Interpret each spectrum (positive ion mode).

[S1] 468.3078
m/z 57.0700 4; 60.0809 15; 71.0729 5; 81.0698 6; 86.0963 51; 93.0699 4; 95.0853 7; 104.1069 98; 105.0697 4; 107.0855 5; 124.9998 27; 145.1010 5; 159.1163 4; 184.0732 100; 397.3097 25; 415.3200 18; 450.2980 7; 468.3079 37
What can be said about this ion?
LPC 14:0, C22H46NO7P, [M+H]+; lysophosphatidylcholine by its class-specific fragments. Retention 6.9 min.
Peak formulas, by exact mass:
57.0700 C4H9+
60.0809 C3H10N+
81.0698 C6H9+
86.0963 C5H12N+
93.0699 C7H9+
95.0853 C7H11+
104.1069 C5H14NO+
105.0697 C8H9+
107.0855 C8H11+
124.9998 C2H6O4P+
145.1010 C11H13+
159.1163 C12H15+
184.0732 C5H15NO4P+
450.2980 C22H45NO6P+
468.3079 precursor

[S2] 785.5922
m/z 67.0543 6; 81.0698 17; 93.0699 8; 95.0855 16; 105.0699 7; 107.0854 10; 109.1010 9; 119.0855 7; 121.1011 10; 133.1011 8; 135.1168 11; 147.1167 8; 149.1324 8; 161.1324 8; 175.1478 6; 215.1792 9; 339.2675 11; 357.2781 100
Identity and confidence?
The ion is C48H81O8+. Likely class: Steroids and steroid derivatives. Estimated probability 1.00. Retention 6.9 min.
Structure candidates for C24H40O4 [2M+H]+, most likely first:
Deoxycholic acid, CC(CCC(=O)O)C1CCC2C3CCC4CC(O)CCC4(C)C3CC(O)C12C (0.30)
ChenoDeoxyCholic acid, CC(CCC(=O)O)C1CCC2C3C(O)CC4CC(O)CCC4(C)C3CCC12C (0.04)
other (0.66)
Peak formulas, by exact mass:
67.0543 C5H7+
81.0698 C6H9+
93.0699 C7H9+
95.0855 C7H11+
105.0699 C8H9+
107.0854 C8H11+
109.1010 C8H13+
119.0855 C9H11+
121.1011 C9H13+
133.1011 C10H13+
135.1168 C10H15+
147.1167 C11H15+
149.1324 C11H17+
161.1324 C12H17+
175.1478 C13H19+
215.1792 C16H23+
339.2675 C24H35O+
357.2781 C24H37O2+

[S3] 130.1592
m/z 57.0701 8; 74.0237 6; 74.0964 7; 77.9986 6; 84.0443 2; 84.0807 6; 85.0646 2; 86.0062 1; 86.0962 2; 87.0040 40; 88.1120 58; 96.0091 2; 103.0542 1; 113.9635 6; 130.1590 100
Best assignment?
The ion is C8H20N+. Likely class: Organonitrogen compounds. Estimated probability 1.00. Retention 7.0 min.
Peak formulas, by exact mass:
57.0701 C4H9+
74.0964 C4H12N+
88.1120 C5H14N+
130.1590 precursor

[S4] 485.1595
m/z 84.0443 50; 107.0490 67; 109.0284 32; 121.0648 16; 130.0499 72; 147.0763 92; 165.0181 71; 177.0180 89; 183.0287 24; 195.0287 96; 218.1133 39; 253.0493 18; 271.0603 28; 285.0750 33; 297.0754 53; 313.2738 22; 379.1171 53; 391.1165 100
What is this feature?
Ion C29H25O7+, likely [M+H]+ of C29H24O7; structure open. Likely class: Diarylheptanoids. Estimated probability 0.96. Retention 7.0 min.
Peak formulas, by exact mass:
107.0490 C7H7O+
109.0284 C6H5O2+
121.0648 C8H9O+
165.0181 C8H5O4+
177.0180 C9H5O4+
183.0287 C8H7O5+
195.0287 C9H7O5+
253.0493 C15H9O4+
271.0603 C15H11O5+
285.0750 C16H13O5+
297.0754 C17H13O5+
379.1171 C22H19O6+
391.1165 C23H19O6+

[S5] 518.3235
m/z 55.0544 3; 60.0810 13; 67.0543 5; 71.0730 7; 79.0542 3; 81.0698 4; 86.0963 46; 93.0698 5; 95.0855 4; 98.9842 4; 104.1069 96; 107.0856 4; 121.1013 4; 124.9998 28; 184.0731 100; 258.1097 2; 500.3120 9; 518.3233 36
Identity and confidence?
Lipid: LPC 18:3 (C26H48NO7P, [M+H]+). Retention 7.0 min.
Peak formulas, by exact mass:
60.0810 C3H10N+
67.0543 C5H7+
81.0698 C6H9+
86.0963 C5H12N+
93.0698 C7H9+
95.0855 C7H11+
98.9842 H4O4P+
104.1069 C5H14NO+
107.0856 C8H11+
124.9998 C2H6O4P+
184.0731 C5H15NO4P+
500.3120 C26H47NO6P+
518.3233 precursor

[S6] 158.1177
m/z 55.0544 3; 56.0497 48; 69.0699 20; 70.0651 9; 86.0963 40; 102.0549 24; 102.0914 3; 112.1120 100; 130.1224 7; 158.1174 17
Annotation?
Ion C8H16NO2+, likely [M+H]+ of C8H15NO2; structure open. Estimated probability 0.87. Retention 7.0 min.
Structure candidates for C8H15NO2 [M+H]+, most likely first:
2-(ethenylamino)-4-methylpentanoic acid, C=CNC(CC(C)C)C(=O)O (0.13)
2-methyl-4-(2-methylpropyl)-1,3-oxazolidin-5-one, CC(C)CC1NC(C)OC1=O (0.04)
other (0.83)
Peak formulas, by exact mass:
56.0497 C3H6N+
69.0699 C5H9+
70.0651 C4H8N+
86.0963 C5H12N+
102.0549 C4H8NO2+
112.1120 C7H14N+
130.1224 C7H16NO+
158.1174 precursor

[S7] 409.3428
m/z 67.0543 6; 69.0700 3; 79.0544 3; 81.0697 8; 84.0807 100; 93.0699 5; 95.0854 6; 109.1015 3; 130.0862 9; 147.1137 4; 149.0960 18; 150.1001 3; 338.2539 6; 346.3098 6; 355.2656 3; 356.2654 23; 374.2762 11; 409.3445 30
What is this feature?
Tentative: FA 18:2 amide of lysine (C24H44N2O3, [M+H]+). Double-bond position and branching are not determined. Class: N-acyl amide. Retention 7.0 min.
Peak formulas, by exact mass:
67.0543 C5H7+
69.0700 C5H9+
81.0697 C6H9+
84.0807 C5H10N+
95.0854 C7H11+
130.0862 C6H12NO2+
409.3445 precursor

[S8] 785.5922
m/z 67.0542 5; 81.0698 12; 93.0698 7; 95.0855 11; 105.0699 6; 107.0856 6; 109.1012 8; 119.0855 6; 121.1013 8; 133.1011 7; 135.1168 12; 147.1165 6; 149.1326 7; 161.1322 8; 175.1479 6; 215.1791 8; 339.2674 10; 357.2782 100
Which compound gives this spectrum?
The ion is C48H81O8+. Likely class: Steroids and steroid derivatives. Estimated probability 1.00. Retention 7.0 min.
Structure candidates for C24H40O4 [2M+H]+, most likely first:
Deoxycholic acid, CC(CCC(=O)O)C1CCC2C3CCC4CC(O)CCC4(C)C3CC(O)C12C (0.30)
ChenoDeoxyCholic acid, CC(CCC(=O)O)C1CCC2C3C(O)CC4CC(O)CCC4(C)C3CCC12C (0.04)
other (0.66)
Peak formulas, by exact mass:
67.0542 C5H7+
81.0698 C6H9+
93.0698 C7H9+
95.0855 C7H11+
105.0699 C8H9+
107.0856 C8H11+
109.1012 C8H13+
119.0855 C9H11+
121.1013 C9H13+
133.1011 C10H13+
135.1168 C10H15+
147.1165 C11H15+
149.1326 C11H17+
161.1322 C12H17+
175.1479 C13H19+
215.1791 C16H23+
339.2674 C24H35O+
357.2782 C24H37O2+

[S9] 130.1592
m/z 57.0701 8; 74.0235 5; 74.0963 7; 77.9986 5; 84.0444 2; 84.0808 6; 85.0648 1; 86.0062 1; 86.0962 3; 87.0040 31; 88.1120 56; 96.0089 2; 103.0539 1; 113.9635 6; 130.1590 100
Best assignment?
The ion is C8H20N+. Likely class: Organonitrogen compounds. Estimated probability 1.00. Retention 7.0 min.
Peak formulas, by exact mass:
57.0701 C4H9+
74.0963 C4H12N+
86.0962 C5H12N+
88.1120 C5H14N+
130.1590 precursor

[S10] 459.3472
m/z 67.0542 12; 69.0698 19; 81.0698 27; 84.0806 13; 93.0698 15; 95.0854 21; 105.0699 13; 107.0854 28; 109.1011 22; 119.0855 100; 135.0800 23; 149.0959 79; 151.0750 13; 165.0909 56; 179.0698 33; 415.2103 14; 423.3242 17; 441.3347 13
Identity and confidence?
Level 4: C29H47O4+. Retention 7.0 min.
Peak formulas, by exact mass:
67.0542 C5H7+
69.0698 C5H9+
81.0698 C6H9+
93.0698 C7H9+
95.0854 C7H11+
105.0699 C8H9+
107.0854 C8H11+
109.1011 C8H13+
119.0855 C9H11+
135.0800 C9H11O+
149.0959 C10H13O+
151.0750 C9H11O2+
165.0909 C10H13O2+
179.0698 C10H11O3+
423.3242 C29H43O2+
441.3347 C29H45O3+

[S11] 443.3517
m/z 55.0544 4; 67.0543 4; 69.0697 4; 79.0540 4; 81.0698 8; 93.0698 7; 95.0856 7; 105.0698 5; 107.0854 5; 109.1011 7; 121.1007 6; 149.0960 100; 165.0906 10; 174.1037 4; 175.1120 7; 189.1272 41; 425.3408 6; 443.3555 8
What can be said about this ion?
The ion is C29H47O3+. Estimated probability 0.98. Retention 7.1 min.
Peak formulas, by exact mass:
81.0698 C6H9+
93.0698 C7H9+
95.0856 C7H11+
105.0698 C8H9+
107.0854 C8H11+
109.1011 C8H13+
121.1007 C9H13+
149.0960 C10H13O+
165.0906 C10H13O2+
175.1120 C12H15O+
189.1272 C13H17O+
425.3408 C29H45O2+
443.3555 precursor

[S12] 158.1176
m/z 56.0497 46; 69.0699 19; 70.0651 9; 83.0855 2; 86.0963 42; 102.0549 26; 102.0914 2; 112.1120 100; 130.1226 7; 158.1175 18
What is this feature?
Ion C8H16NO2+, likely [M+H]+ of C8H15NO2; structure open. Likely class: Carboxylic acids and derivatives. Estimated probability 0.87. Retention 7.1 min.
Structure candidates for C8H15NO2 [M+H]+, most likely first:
2-(ethenylamino)-4-methylpentanoic acid, C=CNC(CC(C)C)C(=O)O (0.13)
2-methyl-4-(2-methylpropyl)-1,3-oxazolidin-5-one, CC(C)CC1NC(C)OC1=O (0.04)
other (0.83)
Peak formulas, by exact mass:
56.0497 C3H6N+
69.0699 C5H9+
70.0651 C4H8N+
86.0963 C5H12N+
102.0549 C4H8NO2+
112.1120 C7H14N+
130.1226 C7H16NO+
158.1175 precursor

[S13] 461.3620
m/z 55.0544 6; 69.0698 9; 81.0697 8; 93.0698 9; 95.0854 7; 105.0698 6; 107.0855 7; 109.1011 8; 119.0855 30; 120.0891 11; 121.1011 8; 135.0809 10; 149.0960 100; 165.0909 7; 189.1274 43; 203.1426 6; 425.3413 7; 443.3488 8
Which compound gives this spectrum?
The ion is C29H49O4+. This ion alone may not settle the call. Estimated probability 0.91. Retention 7.1 min.
Peak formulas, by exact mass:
55.0544 C4H7+
69.0698 C5H9+
81.0697 C6H9+
93.0698 C7H9+
95.0854 C7H11+
105.0698 C8H9+
107.0855 C8H11+
109.1011 C8H13+
119.0855 C9H11+
121.1011 C9H13+
135.0809 C9H11O+
149.0960 C10H13O+
165.0909 C10H13O2+
189.1274 C13H17O+
203.1426 C14H19O+
425.3413 C29H45O2+

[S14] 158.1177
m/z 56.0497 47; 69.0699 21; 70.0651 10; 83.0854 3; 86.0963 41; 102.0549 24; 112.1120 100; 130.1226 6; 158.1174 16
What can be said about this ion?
Ion C8H16NO2+, likely [M+H]+ of C8H15NO2; structure open. Estimated probability 0.87. Retention 7.1 min.
Structure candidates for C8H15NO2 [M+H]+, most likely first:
2-(ethenylamino)-4-methylpentanoic acid, C=CNC(CC(C)C)C(=O)O (0.13)
2-methyl-4-(2-methylpropyl)-1,3-oxazolidin-5-one, CC(C)CC1NC(C)OC1=O (0.04)
other (0.83)
Peak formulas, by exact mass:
56.0497 C3H6N+
69.0699 C5H9+
70.0651 C4H8N+
86.0963 C5H12N+
102.0549 C4H8NO2+
112.1120 C7H14N+
130.1226 C7H16NO+
158.1174 precursor

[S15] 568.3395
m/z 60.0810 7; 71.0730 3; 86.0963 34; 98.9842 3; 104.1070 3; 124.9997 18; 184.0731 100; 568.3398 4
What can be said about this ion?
Fragments are those of a lysophosphatidylcholine. Mass fits LPC 22:6, C30H50NO7P, as [M+H]+. Retention 7.1 min.
Peak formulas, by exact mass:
60.0810 C3H10N+
86.0963 C5H12N+
124.9997 C2H6O4P+
184.0731 C5H15NO4P+
568.3398 precursor

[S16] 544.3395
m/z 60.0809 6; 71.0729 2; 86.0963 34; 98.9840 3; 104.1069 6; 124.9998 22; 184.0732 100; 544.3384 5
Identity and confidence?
LPC 20:4, C28H50NO7P, [M+H]+; lysophosphatidylcholine by its class-specific fragments. The chain is known only by its carbons and double bonds. Retention 7.1 min.
Peak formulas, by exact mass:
60.0809 C3H10N+
86.0963 C5H12N+
104.1069 C5H14NO+
124.9998 C2H6O4P+
184.0732 C5H15NO4P+
544.3384 precursor

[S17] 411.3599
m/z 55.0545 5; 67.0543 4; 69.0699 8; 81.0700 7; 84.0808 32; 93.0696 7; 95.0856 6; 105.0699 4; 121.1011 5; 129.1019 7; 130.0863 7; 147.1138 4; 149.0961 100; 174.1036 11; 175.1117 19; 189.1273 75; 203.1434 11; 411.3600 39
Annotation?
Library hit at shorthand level: FA 18:1 amide of lysine | C24H46N2O3 | [M+H]+. Class: N-acyl amide. Retention 7.1 min.
Peak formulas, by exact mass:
81.0700 C6H9+
84.0808 C5H10N+
93.0696 C7H9+
95.0856 C7H11+
105.0699 C8H9+
121.1011 C9H13+
129.1019 C6H13N2O+
130.0863 C6H12NO2+
149.0961 C10H13O+
174.1036 C12H14O+•
175.1117 C12H15O+
189.1273 C13H17O+
203.1434 C14H19O+
411.3600 precursor

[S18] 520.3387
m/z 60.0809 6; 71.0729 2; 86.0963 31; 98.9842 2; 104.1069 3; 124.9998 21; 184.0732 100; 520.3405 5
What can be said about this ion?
[M+H]+ of LPC 18:2, C26H50NO7P (rule-based lipid annotation). The chain is known only by its carbons and double bonds. Retention 7.1 min.
Peak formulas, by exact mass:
60.0809 C3H10N+
86.0963 C5H12N+
124.9998 C2H6O4P+
184.0732 C5H15NO4P+
520.3405 precursor

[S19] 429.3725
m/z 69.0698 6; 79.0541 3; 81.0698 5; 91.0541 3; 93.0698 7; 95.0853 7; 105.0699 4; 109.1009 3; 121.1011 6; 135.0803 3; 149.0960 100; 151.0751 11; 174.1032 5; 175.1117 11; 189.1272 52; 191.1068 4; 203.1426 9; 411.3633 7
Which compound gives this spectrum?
The ion is C29H49O2+. Likely class: Prenol lipids. Estimated probability 1.00. Retention 7.2 min.
Structure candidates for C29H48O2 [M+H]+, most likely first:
CC(C)=CCCC(C)CCCC(C)CCCC1(C)CCc2c(C)c(O)c(C)c(C)c2O1 (0.09)
Cc1cc(C)c2c(c1C)OC(C)(CCCC(C)CCCC(C)CCCC1(C)CO1)CC2 (in silico) (0.06)
Cc1cc(C)c2c(c1C)OC(C)(CCCC(C)CCCC(C)CCCC(C)C=O)CC2 (in silico) (0.04)
other (0.81)
Peak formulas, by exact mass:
69.0698 C5H9+
81.0698 C6H9+
93.0698 C7H9+
95.0853 C7H11+
105.0699 C8H9+
121.1011 C9H13+
149.0960 C10H13O+
151.0751 C9H11O2+
175.1117 C12H15O+
189.1272 C13H17O+
191.1068 C12H15O2+
203.1426 C14H19O+
411.3633 C29H47O+

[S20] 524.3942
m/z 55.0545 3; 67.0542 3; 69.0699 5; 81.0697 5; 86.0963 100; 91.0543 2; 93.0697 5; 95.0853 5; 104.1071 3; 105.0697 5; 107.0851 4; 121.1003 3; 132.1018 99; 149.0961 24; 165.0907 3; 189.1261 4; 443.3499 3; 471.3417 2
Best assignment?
Ion formula probably C30H54NO6+. This ion alone may not settle the call. Estimated probability 0.72. Retention 7.2 min.
Peak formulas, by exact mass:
69.0699 C5H9+
81.0697 C6H9+
86.0963 C5H12N+
93.0697 C7H9+
95.0853 C7H11+
105.0697 C8H9+
107.0851 C8H11+
132.1018 C6H14NO2+
149.0961 C10H13O+

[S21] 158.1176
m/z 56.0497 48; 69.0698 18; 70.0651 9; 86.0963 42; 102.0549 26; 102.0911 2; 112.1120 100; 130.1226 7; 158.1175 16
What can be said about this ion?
Ion C8H16NO2+, likely [M+H]+ of C8H15NO2; structure open. Estimated probability 0.87. Retention 7.2 min.
Structure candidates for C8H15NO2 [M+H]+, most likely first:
2-(ethenylamino)-4-methylpentanoic acid, C=CNC(CC(C)C)C(=O)O (0.13)
2-methyl-4-(2-methylpropyl)-1,3-oxazolidin-5-one, CC(C)CC1NC(C)OC1=O (0.04)
other (0.83)
Peak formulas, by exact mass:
56.0497 C3H6N+
69.0698 C5H9+
70.0651 C4H8N+
86.0963 C5H12N+
102.0549 C4H8NO2+
112.1120 C7H14N+
130.1226 C7H16NO+
158.1175 precursor

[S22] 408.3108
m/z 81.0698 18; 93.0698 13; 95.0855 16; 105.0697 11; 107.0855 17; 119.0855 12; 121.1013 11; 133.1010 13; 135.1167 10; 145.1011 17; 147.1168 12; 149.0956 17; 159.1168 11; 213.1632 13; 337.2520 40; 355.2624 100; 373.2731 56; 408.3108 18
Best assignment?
The ion is C24H42NO4+. Likely class: Steroids and steroid derivatives. Estimated probability 1.00. Retention 7.2 min.
Structure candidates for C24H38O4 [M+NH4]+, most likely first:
Apocholic acid, CC(CCC(=O)O)C1CCC2=C3CCC4CC(O)CCC4(C)C3CC(O)C21C (0.37)
7alpha-hydroxy-3-oxo-5beta-cholan-24-oate, CC(CCC(=O)O)C1CCC2C3C(O)CC4CC(=O)CCC4(C)C3CCC12C (0.07)
other (0.56)
Peak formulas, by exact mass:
81.0698 C6H9+
93.0698 C7H9+
95.0855 C7H11+
105.0697 C8H9+
107.0855 C8H11+
119.0855 C9H11+
121.1013 C9H13+
133.1010 C10H13+
135.1167 C10H15+
145.1011 C11H13+
147.1168 C11H15+
149.0956 C10H13O+
159.1168 C12H15+
213.1632 C16H21+
337.2520 C24H33O+
355.2624 C24H35O2+
373.2731 C24H37O3+
408.3108 precursor

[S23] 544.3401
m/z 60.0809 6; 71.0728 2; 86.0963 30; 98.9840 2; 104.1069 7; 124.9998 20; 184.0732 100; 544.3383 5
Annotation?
LPC 20:4, C28H50NO7P, [M+H]+; lysophosphatidylcholine by its class-specific fragments. Double-bond position and branching are not determined. Retention 7.2 min.
Peak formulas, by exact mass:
60.0809 C3H10N+
86.0963 C5H12N+
104.1069 C5H14NO+
124.9998 C2H6O4P+
184.0732 C5H15NO4P+
544.3383 precursor

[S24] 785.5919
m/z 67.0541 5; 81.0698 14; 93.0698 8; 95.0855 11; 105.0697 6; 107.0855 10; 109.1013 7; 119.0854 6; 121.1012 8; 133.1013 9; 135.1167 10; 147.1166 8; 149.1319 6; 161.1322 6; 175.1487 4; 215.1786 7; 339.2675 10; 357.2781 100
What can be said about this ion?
The ion is C48H81O8+. Estimated probability 1.00. Retention 7.2 min.
Structure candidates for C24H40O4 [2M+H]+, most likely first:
Deoxycholic acid, CC(CCC(=O)O)C1CCC2C3CCC4CC(O)CCC4(C)C3CC(O)C12C (0.30)
ChenoDeoxyCholic acid, CC(CCC(=O)O)C1CCC2C3C(O)CC4CC(O)CCC4(C)C3CCC12C (0.04)
other (0.66)
Peak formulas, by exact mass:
67.0541 C5H7+
81.0698 C6H9+
93.0698 C7H9+
95.0855 C7H11+
105.0697 C8H9+
107.0855 C8H11+
109.1013 C8H13+
119.0854 C9H11+
121.1012 C9H13+
133.1013 C10H13+
135.1167 C10H15+
147.1166 C11H15+
149.1319 C11H17+
161.1322 C12H17+
175.1487 C13H19+
215.1786 C16H23+
339.2675 C24H35O+
357.2781 C24H37O2+

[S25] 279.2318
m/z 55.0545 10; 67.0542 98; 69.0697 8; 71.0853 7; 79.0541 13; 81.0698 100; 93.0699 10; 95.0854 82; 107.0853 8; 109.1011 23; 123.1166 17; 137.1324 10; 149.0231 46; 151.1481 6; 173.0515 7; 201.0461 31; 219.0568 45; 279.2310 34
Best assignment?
The ion is C18H31O2+. Estimated probability 0.99. Retention 7.2 min.
Peak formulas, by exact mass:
55.0545 C4H7+
67.0542 C5H7+
69.0697 C5H9+
71.0853 C5H11+
79.0541 C6H7+
81.0698 C6H9+
93.0699 C7H9+
95.0854 C7H11+
107.0853 C8H11+
109.1011 C8H13+
123.1166 C9H15+
137.1324 C10H17+
151.1481 C11H19+
279.2310 precursor

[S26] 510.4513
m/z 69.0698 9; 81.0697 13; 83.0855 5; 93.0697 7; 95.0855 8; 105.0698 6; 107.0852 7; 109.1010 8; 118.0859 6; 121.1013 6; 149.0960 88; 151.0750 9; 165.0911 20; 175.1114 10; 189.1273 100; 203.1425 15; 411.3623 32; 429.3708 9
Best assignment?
Precursor ion composition C31H60NO4+; no structure assigned. Retention 7.2 min.
Peak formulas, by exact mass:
69.0698 C5H9+
81.0697 C6H9+
83.0855 C6H11+
93.0697 C7H9+
95.0855 C7H11+
105.0698 C8H9+
107.0852 C8H11+
109.1010 C8H13+
118.0859 C5H12NO2+
121.1013 C9H13+
149.0960 C10H13O+
151.0750 C9H11O2+
165.0911 C10H13O2+
175.1114 C12H15O+
189.1273 C13H17O+
203.1425 C14H19O+
411.3623 C29H47O+
429.3708 C29H49O2+

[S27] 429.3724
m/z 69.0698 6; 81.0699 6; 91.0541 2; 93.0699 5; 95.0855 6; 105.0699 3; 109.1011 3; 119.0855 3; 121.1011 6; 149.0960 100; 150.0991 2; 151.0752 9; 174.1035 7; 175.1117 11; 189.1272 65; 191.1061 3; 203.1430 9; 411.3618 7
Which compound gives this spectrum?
The ion is C29H49O2+. Likely class: Prenol lipids. Estimated probability 1.00. Retention 7.2 min.
Structure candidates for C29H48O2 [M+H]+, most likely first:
CC(C)=CCCC(C)CCCC(C)CCCC1(C)CCc2c(C)c(O)c(C)c(C)c2O1 (0.09)
Cc1cc(C)c2c(c1C)OC(C)(CCCC(C)CCCC(C)CCCC1(C)CO1)CC2 (in silico) (0.06)
Cc1cc(C)c2c(c1C)OC(C)(CCCC(C)CCCC(C)CCCC(C)C=O)CC2 (in silico) (0.04)
other (0.81)
Peak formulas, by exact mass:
69.0698 C5H9+
81.0699 C6H9+
93.0699 C7H9+
95.0855 C7H11+
121.1011 C9H13+
149.0960 C10H13O+
151.0752 C9H11O2+
175.1117 C12H15O+
189.1272 C13H17O+
203.1430 C14H19O+
411.3618 C29H47O+

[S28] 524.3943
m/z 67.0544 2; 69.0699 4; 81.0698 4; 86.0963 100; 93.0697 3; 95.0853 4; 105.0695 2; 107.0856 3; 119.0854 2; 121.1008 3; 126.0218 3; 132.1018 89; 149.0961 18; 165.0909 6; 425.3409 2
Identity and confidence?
Formula only (level 4): ion C30H54NO6+; adduct uncertain. Retention 7.2 min.
Peak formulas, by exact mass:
69.0699 C5H9+
81.0698 C6H9+
86.0963 C5H12N+
132.1018 C6H14NO2+
149.0961 C10H13O+
165.0909 C10H13O2+

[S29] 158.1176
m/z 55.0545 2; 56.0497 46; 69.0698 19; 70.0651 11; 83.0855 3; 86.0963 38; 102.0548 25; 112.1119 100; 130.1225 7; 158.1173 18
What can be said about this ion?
Ion C8H16NO2+, likely [M+H]+ of C8H15NO2; structure open. Likely class: Carboxylic acids and derivatives. Estimated probability 0.87. Retention 7.2 min.
Structure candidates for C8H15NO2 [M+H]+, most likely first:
2-(ethenylamino)-4-methylpentanoic acid, C=CNC(CC(C)C)C(=O)O (0.13)
2-methyl-4-(2-methylpropyl)-1,3-oxazolidin-5-one, CC(C)CC1NC(C)OC1=O (0.04)
other (0.83)
Peak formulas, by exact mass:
56.0497 C3H6N+
69.0698 C5H9+
70.0651 C4H8N+
86.0963 C5H12N+
102.0548 C4H8NO2+
112.1119 C7H14N+
130.1225 C7H16NO+
158.1173 precursor

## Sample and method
Sample origin: Mus musculus
Acquired on: Q Exactive
Project: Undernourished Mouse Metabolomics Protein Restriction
